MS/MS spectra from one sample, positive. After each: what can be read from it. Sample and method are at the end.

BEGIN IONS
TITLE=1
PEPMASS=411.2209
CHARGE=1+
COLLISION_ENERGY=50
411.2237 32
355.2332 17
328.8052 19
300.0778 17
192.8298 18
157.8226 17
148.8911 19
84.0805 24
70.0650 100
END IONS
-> Likely formula C17H32N4O6 ([M+Na]+, ion C17H32N4NaO6+). Class: Polypeptides. This ion alone may not settle the call. It comes off at 12.6 min.
Peak formulas, by exact mass: m/z 411.2237 C17H32N4NaO6+ precursor; m/z 84.0805 C5H10N+; m/z 70.0650 C4H8N+

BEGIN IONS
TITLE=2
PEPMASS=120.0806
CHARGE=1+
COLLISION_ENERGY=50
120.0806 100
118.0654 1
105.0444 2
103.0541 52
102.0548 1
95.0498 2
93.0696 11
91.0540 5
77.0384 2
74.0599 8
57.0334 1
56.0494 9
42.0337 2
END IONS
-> Ion formula C8H10N+; adduct and structure open. May be an in-source fragment. It comes off at 12.6 min.
Peak formulas, by exact mass: m/z 120.0806 C8H10N+ precursor; m/z 103.0541 C8H7+ loss of NH3; m/z 93.0696 C7H9+ loss of HCN; m/z 91.0540 C7H7+ loss of CH3N; m/z 77.0384 C6H5+ loss of C2H5N; m/z 56.0494 C3H6N+ loss of C5H4

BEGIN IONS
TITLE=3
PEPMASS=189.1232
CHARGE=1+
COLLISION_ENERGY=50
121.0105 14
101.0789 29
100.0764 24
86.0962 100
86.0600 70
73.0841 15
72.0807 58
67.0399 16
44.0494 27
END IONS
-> Ion formula C8H17N2O3+; adduct and structure open. Class: Carboxylic acids and derivatives. May be an in-source fragment. It comes off at 12.6 min.
Peak formulas, by exact mass: m/z 100.0764 C5H10NO+ loss of C3H7NO2; m/z 86.0962 C5H12N+; m/z 86.0600 C4H8NO+; m/z 72.0807 C4H10N+; m/z 44.0494 C2H6N+

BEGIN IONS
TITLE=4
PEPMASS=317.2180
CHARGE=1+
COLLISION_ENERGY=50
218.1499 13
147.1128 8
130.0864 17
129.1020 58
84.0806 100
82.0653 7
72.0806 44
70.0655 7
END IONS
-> Likely formula C14H28N4O4 ([M+H]+, ion C14H29N4O4+). Class: Polypeptides. It comes off at 12.6 min.
Peak formulas, by exact mass: m/z 218.1499 C9H20N3O3+ loss of C5H9NO; m/z 147.1128 C6H15N2O2+; m/z 130.0864 C6H12NO2+; m/z 129.1020 C6H13N2O+; m/z 84.0806 C5H10N+; m/z 82.0653 C5H8N+; m/z 72.0806 C4H10N+; m/z 70.0655 C4H8N+
Possible structures for C14H28N4O4 [M+H]+ (probability): alanylvalyllysine, CC(N)C(=O)NC(C(=O)NC(CCCCN)C(=O)O)C(C)C: 15%; something else: 85%

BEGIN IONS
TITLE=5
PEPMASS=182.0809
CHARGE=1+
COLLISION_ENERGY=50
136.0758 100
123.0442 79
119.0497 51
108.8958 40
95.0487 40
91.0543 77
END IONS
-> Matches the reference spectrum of Tyrosine. Formula C9H11NO3, ion [M+H]+, structure NC(Cc1ccc(O)cc1)C(=O)O. Belongs to Organic acids and derivatives / Carboxylic acids and derivatives. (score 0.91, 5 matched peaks). It comes off at 12.6 min.
Peak formulas, by exact mass: m/z 136.0758 C8H10NO+ tyrosine immonium; m/z 123.0442 C7H7O2+ loss of C2H5NO; m/z 119.0497 C8H7O+ loss of CH5NO2; m/z 95.0487 C6H7O+ from *c1ccc(O)cc1; m/z 91.0543 C7H7+ benzyl/tropylium

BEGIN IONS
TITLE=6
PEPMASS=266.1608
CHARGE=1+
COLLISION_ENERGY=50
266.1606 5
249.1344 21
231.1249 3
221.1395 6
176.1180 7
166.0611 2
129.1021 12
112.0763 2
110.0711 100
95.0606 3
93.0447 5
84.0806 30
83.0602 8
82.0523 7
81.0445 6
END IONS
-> Ion formula C12H20N5O2+; adduct and structure open. Class: Carboxylic acids and derivatives. It comes off at 12.6 min.
Peak formulas, by exact mass: m/z 266.1606 C12H20N5O2+ precursor; m/z 249.1344 C12H17N4O2+ loss of NH3; m/z 176.1180 C10H14N3+ loss of C2H6N2O2; m/z 129.1021 C6H13N2O+; m/z 110.0711 C5H8N3+; m/z 93.0447 C5H5N2+; m/z 84.0806 C5H10N+; m/z 83.0602 C4H7N2+; m/z 81.0445 C4H5N2+

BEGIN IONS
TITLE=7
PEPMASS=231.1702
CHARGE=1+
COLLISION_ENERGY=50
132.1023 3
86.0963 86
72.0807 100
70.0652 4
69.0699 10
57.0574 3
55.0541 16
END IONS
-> Level 2: ValylIsoleucine | C11H22N2O3 | [M+H]+ | CCC(C)C(NC(=O)C(N)C(C)C)C(=O)O Isomers are not excluded. Compound class: Organic acids and derivatives / Carboxylic acids and derivatives. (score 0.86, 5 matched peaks). It comes off at 12.6 min.
Peak formulas, by exact mass: m/z 132.1023 C6H14NO2+ loss of C5H9NO; m/z 86.0963 C5H12N+; m/z 72.0807 C4H10N+; m/z 70.0652 C4H8N+; m/z 55.0541 C4H7+

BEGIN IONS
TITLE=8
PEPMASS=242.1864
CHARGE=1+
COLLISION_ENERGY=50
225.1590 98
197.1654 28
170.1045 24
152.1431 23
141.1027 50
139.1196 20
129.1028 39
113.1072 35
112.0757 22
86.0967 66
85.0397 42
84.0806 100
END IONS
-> Likely formula C12H23N3O2 ([M+H]+, ion C12H24N3O2+). It comes off at 12.6 min.
Peak formulas, by exact mass: m/z 225.1590 C12H21N2O2+ loss of NH3; m/z 197.1654 C11H21N2O+ loss of CH3NO; m/z 152.1431 C10H18N+ loss of C2H6N2O2; m/z 141.1027 C7H13N2O+; m/z 129.1028 C6H13N2O+; m/z 113.1072 C6H13N2+; m/z 112.0757 C6H10NO+; m/z 86.0967 C5H12N+; m/z 85.0397 C3H5N2O+; m/z 84.0806 C5H10N+
Possible structures for C12H23N3O2 [M+H]+ (probability): 3-(4-aminobutyl)-6-(2-methylpropyl)piperazine-2,5-dione, CC(C)CC1NC(=O)C(CCCCN)NC1=O: 24%; 3-(4-aminobutyl)-6-[(2S)-butan-2-yl]piperazine-2,5-dione, CCC(C)C1NC(=O)C(CCCCN)NC1=O (in silico): 4%; something else: 72%

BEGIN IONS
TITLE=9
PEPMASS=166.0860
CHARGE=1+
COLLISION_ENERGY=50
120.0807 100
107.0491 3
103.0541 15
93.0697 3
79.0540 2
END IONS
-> Level 2: Phenylalanine | C9H11NO2 | [M+H]+ | NC(Cc1ccccc1)C(=O)O Regioisomers cannot be ruled out by MS2. Belongs to Organic acids and derivatives / Carboxylic acids and derivatives. It comes off at 12.6 min.
Peak formulas, by exact mass: m/z 120.0807 C8H10N+ loss of CH2O2; m/z 107.0491 C7H7O+ loss of C2H5NO; m/z 103.0541 C8H7+ loss of CH5NO2; m/z 93.0697 C7H9+ loss of C2H3NO2; m/z 79.0540 C6H7+ loss of C3H5NO2

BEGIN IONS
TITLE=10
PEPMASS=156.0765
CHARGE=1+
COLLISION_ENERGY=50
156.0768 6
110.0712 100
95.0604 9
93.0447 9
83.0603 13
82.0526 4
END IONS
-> Neutral formula C6H9N3O2 ([M+H]+); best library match histidine, SMILES NC(Cc1cnc[nH]1)C(=O)O. (Organic acids and derivatives / Carboxylic acids and derivatives). It comes off at 12.6 min.
Peak formulas, by exact mass: m/z 156.0768 C6H10N3O2+ precursor; m/z 110.0712 C5H8N3+ histidine immonium; m/z 95.0604 C5H7N2+ loss of CH3NO2; m/z 93.0447 C5H5N2+ loss of CH5NO2; m/z 83.0603 C4H7N2+ from *Cc1cnc[nH]1

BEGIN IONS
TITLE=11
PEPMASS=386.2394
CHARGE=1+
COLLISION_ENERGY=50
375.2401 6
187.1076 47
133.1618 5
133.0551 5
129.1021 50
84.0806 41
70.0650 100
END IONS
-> Likely formula C17H31N5O5 ([M+H]+, ion C17H32N5O5+). Class: Polypeptides. It comes off at 12.6 min.
Peak formulas, by exact mass: m/z 187.1076 C8H15N2O3+; m/z 129.1021 C6H13N2O+; m/z 84.0806 C5H10N+; m/z 70.0650 C4H8N+
Possible structures for C17H31N5O5 [M+H]+ (probability): CC(NC(=O)C1CCCN1C(=O)C(C)NC(=O)C(N)CCCCN)C(=O)O (in silico): 14%; CC(N)C(=O)NC(CCCCN)C(=O)N1CCCC1C(=O)NC(C)C(=O)O (in silico): 3%; something else: 83%

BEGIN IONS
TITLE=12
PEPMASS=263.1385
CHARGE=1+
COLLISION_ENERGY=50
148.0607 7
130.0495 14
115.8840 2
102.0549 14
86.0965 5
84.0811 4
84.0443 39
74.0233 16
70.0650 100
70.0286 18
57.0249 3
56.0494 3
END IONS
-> Ion formula C14H19N2O3+; adduct and structure open. May be an in-source fragment. It comes off at 12.6 min.
Peak formulas, by exact mass: m/z 130.0495 C5H8NO3+; m/z 102.0549 C4H8NO2+; m/z 86.0965 C5H12N+; m/z 84.0443 C4H6NO+; m/z 74.0233 C2H4NO2+; m/z 70.0650 C4H8N+; m/z 70.0286 C3H4NO+

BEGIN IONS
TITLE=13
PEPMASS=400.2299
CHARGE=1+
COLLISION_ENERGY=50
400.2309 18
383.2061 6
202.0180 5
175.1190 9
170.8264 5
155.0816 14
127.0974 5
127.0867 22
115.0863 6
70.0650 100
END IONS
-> Likely formula C16H29N7O5 ([M+H]+, ion C16H30N7O5+). Class: Polypeptides. It comes off at 12.6 min.
Peak formulas, by exact mass: m/z 400.2309 C16H30N7O5+ precursor; m/z 175.1190 C6H15N4O2+; m/z 155.0816 C7H11N2O2+; m/z 127.0974 C5H11N4+; m/z 127.0867 C6H11N2O+; m/z 115.0863 C5H11N2O+; m/z 70.0650 C4H8N+

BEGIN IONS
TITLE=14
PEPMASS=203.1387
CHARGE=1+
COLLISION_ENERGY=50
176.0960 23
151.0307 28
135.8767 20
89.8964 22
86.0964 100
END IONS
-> Ion formula C9H19N2O3+; adduct and structure open. Class: Carboxylic acids and derivatives. It comes off at 12.6 min.
Peak formulas, by exact mass: m/z 86.0964 C5H12N+
Possible structures for C9H18N2O3 [M+H]+ (probability): Leu-ala, CC(C)CC(N)C(=O)NC(C)C(=O)O: 42%; Ala-Ile, CCC(C)C(NC(=O)C(C)N)C(=O)O: 3%; something else: 55%

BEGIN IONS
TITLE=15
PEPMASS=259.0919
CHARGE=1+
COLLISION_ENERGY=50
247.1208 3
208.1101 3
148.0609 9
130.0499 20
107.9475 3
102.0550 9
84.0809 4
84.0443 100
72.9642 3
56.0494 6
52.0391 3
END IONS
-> Ion formula C10H15N2O6+; adduct and structure open. Class: Carboxylic acids and derivatives. It comes off at 12.6 min.
Peak formulas, by exact mass: m/z 148.0609 C5H10NO4+; m/z 130.0499 C5H8NO3+; m/z 102.0550 C4H8NO2+; m/z 84.0443 C4H6NO+; m/z 56.0494 C3H6N+

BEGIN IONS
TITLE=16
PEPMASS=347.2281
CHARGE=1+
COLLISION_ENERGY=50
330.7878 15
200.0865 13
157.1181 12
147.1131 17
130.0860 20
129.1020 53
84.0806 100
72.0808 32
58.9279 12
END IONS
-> Likely formula C15H30N4O5 ([M+H]+, ion C15H31N4O5+). Class: Polypeptides. It comes off at 12.6 min.
Peak formulas, by exact mass: m/z 147.1131 C6H15N2O2+; m/z 130.0860 C6H12NO2+; m/z 129.1020 C6H13N2O+; m/z 84.0806 C5H10N+; m/z 72.0808 C4H10N+
Possible structures for C15H30N4O5 [M+H]+ (probability): threonylvalyllysine, CC(C)C(NC(=O)C(N)C(C)O)C(=O)NC(CCCCN)C(=O)O: 49%; something else: 51%

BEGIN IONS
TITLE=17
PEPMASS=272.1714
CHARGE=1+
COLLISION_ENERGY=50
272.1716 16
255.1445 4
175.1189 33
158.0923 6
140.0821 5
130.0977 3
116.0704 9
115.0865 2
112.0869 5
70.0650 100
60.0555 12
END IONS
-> Likely formula C11H21N5O3 ([M+H]+, ion C11H22N5O3+). Class: Carboxylic acids and derivatives. It comes off at 12.6 min.
Peak formulas, by exact mass: m/z 272.1716 C11H22N5O3+ precursor; m/z 255.1445 C11H19N4O3+ loss of NH3; m/z 175.1189 C6H15N4O2+ loss of C5H7NO; m/z 158.0923 C6H12N3O2+; m/z 140.0821 C6H10N3O+; m/z 116.0704 C5H10NO2+; m/z 112.0869 C5H10N3+; m/z 70.0650 C4H8N+
Possible structures for C11H21N5O3 [M+H]+ (probability): NC(N)=NCCCC(N)C(=O)N1CCCC1C(=O)O: 40%; Prolylarginine, N=C(N)NCCCC(NC(=O)C1CCCN1)C(=O)O: 7%; something else: 53%

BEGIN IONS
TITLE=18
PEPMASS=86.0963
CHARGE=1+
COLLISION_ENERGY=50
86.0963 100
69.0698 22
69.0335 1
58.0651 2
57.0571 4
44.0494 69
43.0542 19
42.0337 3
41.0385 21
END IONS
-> Ion formula C5H12N+; adduct and structure open. It comes off at 12.6 min.
Peak formulas, by exact mass: m/z 86.0963 C5H12N+ precursor; m/z 69.0698 C5H9+ loss of NH3; m/z 44.0494 C2H6N+ loss of C3H6; m/z 43.0542 C3H7+ loss of C2H5N; m/z 42.0337 C2H4N+ loss of C3H8; m/z 41.0385 C3H5+ loss of C2H7N

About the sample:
Species: Escherichia coli
Instrument: Thermo Orbitrap Exploris 240
Time: 4 h
Treatment: untreated growth control
Strain: clinical isolate
Material: culture supernatant
Study: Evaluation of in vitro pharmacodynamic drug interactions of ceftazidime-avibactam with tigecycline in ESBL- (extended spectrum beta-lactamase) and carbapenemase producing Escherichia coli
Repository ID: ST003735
